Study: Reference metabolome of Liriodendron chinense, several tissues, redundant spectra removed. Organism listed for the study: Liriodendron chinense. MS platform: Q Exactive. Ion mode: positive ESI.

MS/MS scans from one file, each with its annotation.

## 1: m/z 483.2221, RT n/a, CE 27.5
69.0342:29[C4H5O+] 81.0341:30[C5H5O+] 81.0705:28[C6H9+] 85.0290:49[C4H5O2+] 87.0082:22[C3H3O3+] 93.0705:21[C7H9+] 95.0860:26[C7H11+] 97.0289:24[C5H5O2+] 105.0703:34[C8H9+] 107.0860:26[C8H11+] 109.0287:21[C6H5O2+] 119.0857:36[C9H11+] 121.1014:18[C9H13+] 127.0391:41[C6H7O3+] 131.0857:20[C10H11+] 143.0855:18[C11H11+] 145.1012:23[C11H13+] 157.1012:44[C12H13+] 159.1168:100[C12H15+] 199.1482:53[C15H19+] 217.1587:69[C15H21O+] 235.1691:30[C15H23O2+]
Result: Ion formula C24H35O10+; adduct and structure open.

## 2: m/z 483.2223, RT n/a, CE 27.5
69.0343:34[C4H5O+] 81.0342:29[C5H5O+] 81.0705:21[C6H9+] 85.0290:52[C4H5O2+] 93.0704:23[C7H9+] 97.0288:21[C5H5O2+] 105.0703:50[C8H9+] 107.0860:21[C8H11+] 109.0288:24[C6H5O2+] 119.0858:30[C9H11+] 121.1012:18[C9H13+] 127.0392:39[C6H7O3+] 131.0856:22[C10H11+] 133.1013:19[C10H13+] 157.1012:40[C12H13+] 159.1169:80[C12H15+] 161.1327:17[C12H17+] 177.1274:50[C12H17O+] 199.1481:68[C15H19+] 217.1587:100[C15H21O+] 235.1693:63[C15H23O2+] 483.2243:21[C24H35O10+ precursor]
Result: Ion formula C24H35O10+; adduct and structure open. Class: Prenol lipids.

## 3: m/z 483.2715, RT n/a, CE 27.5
55.0550:21[C4H7+] 57.0343:9[C3H5O+] 57.0707:12[C4H9+] 67.0551:5[C5H7+] 69.0707:27[C5H9+] 71.0864:7[C5H11+] 81.0704:5[C6H9+] 83.0862:20[C6H11+] 93.0707:6[C7H9+] 97.1018:17[C7H13+] 98.9845:10[H4O4P+] 107.0857:5[C8H11+] 111.1169:8[C8H15+] 155.0108:6[C3H8O5P+] 311.2582:100[C19H35O3+ loss of C3H9O6P] 324.9203:5
Result: Likely formula C22H43O9P ([M+H]+, ion C22H44O9P+). Class: Glycerophospholipids.

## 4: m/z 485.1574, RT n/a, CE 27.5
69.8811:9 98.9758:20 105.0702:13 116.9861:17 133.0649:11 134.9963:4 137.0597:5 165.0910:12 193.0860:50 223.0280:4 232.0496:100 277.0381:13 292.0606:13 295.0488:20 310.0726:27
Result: Not annotated.

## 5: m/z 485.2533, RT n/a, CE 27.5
105.0702:9[C8H9+] 128.0622:9 135.0808:11[C9H11O+] 143.0858:16[C11H11+] 152.0835:9 155.0853:9[C12H11+] 163.0757:10[C10H11O2+] 165.0548:32[C9H9O3+] 165.0698:9[C13H9+] 166.0625:20[C9H10O3+•] 166.0777:13[C13H10+•] 171.0805:93[C12H11O+] 181.1013:20[C14H13+] 183.0806:19[C13H11O+] 193.0856:12[C11H13O3+] 198.1040:18[C14H14O+•] 213.1276:43[C15H17O+] 223.1116:9[C16H15O+] 231.1016:13[C14H15O3+] 239.1277:29[C13H19O4+] 241.1223:100[C16H17O2+] 273.1486:48[C17H21O3+]
Result: Ion formula probably C28H37O7+.
